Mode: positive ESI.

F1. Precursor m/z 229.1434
81.0701 <329> [C6H9+] 85.0648 <340> [C5H9O+] 93.0700 <239> [C7H9+] 95.0492 <216> [C6H7O+] 105.0698 <305> [C8H9+] 107.0855 <282> [C8H11+] 109.0649 <192> [C7H9O+] 109.1012 <1000> [C8H13+] 119.0855 <504> [C9H11+] 123.0803 <278> 133.1011 <199> 137.0960 <358> [C9H13O+] 147.1170 <283> [C11H15+] 163.1119 <246> [C11H15O+] 165.1276 <215> [C11H17O+] 175.1120 <217> [C12H15O+] 193.1223 <501> [C12H17O2+] 229.1428 <194> [C12H21O4+ (precursor)]
What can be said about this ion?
Ion C12H21O4+, likely [M+H]+ of C12H20O4; structure open. Retention 3.3 min.

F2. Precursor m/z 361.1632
93.0699 <166> [C7H9+] 107.0492 <217> [C7H7O+] 121.0648 <260> [C8H9O+] 129.0699 <177> [C10H9+] 135.0803 <172> 137.0597 <175> [C8H9O2+] 151.0754 <244> [C9H11O2+] 157.0648 <199> [C11H9O+] 161.0597 <316> [C10H9O2+] 163.0753 <267> [C10H11O2+] 167.0703 <787> [C9H11O3+] 181.0859 <1000> [C10H13O3+] 189.0910 <794> [C12H13O2+] 225.0908 <188> [C15H13O2+] 253.0861 <199> 257.1176 <262> [C16H17O3+] 285.1118 <348> [C17H17O4+] 361.1619 <400> [C20H25O6+ (precursor)]
Best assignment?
The ion is C20H25O6+. Retention 3.4 min.

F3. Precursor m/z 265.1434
95.0492 <96> [C6H7O+] 99.0441 <226> [C5H7O2+] 109.0648 <90> [C7H9O+] 119.0856 <91> [C9H11+] 121.0648 <102> [C8H9O+] 123.0804 <88> 135.0805 <83> 145.1011 <91> [C11H13+] 147.0806 <103> [C10H11O+] 159.1170 <89> [C12H15+] 161.0962 <85> [C11H13O+] 165.0912 <100> [C10H13O2+] 167.1065 <104> [C10H15O2+] 187.1119 <116> [C13H15O+] 205.1224 <359> [C13H17O2+] 229.1226 <78> [C15H17O2+] 247.1326 <394> [C15H19O3+] 265.1430 <1000> [C15H21O4+ (precursor)]
What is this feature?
The ion is C15H21O4+. Retention 3.4 min.

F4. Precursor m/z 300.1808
93.0701 <51> [C7H9+] 99.0441 <460> [C5H7O2+] 101.0597 <213> [C5H9O2+] 109.0648 <49> [C7H9O+] 129.0545 <93> [C6H9O3+] 137.0962 <133> [C9H13O+] 145.1012 <40> 147.0800 <37> 163.1118 <51> [C11H15O+] 165.0910 <78> [C10H13O2+] 167.1071 <53> [C10H15O2+] 187.1118 <93> [C13H15O+] 205.1223 <431> [C13H17O2+] 223.1329 <741> [C13H19O3+] 229.1227 <72> [C15H17O2+] 247.1329 <524> [C15H19O3+] 265.1434 <1000> [C15H21O4+] 283.1541 <353> [C15H23O5+]
What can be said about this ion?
Ion C15H26NO5+, likely [M+NH4]+ of C15H22O5; structure open. Retention 3.4 min.
Chance of each structure for C15H22O5 [M+NH4]+: 2,5,8,11,14-Pentadecanepentone, CC(=O)CCC(=O)CCC(=O)CCC(=O)CCC(C)=O: 0.13; something else: 0.87

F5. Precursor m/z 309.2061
93.0699 <543> [C7H9+] 99.0441 <1000> [C5H7O2+] 107.0856 <628> [C8H11+] 109.0648 <596> [C7H9O+] 119.0855 <415> [C9H11+] 121.1011 <594> 123.0805 <691> 125.0961 <508> 127.0754 <524> [C7H11O2+] 135.0804 <388> 139.0753 <748> [C8H11O2+] 145.1011 <390> [C11H13+] 163.1118 <529> [C11H15O+] 165.0911 <396> [C10H13O2+] 205.1225 <476> [C13H17O2+] 273.1489 <448> 291.1593 <464> 291.1955 <638> [C18H27O3+]
What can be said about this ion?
The ion is C18H29O4+. Retention 3.4 min.

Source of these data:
Study organism: Homo sapiens
Acquired on: Q Exactive
Preparation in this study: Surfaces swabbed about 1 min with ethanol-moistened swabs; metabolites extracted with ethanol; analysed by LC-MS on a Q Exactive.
Sample: extract: ethanol; material: surface swab; setting: house
Title: Homechem LCMS data
Accession: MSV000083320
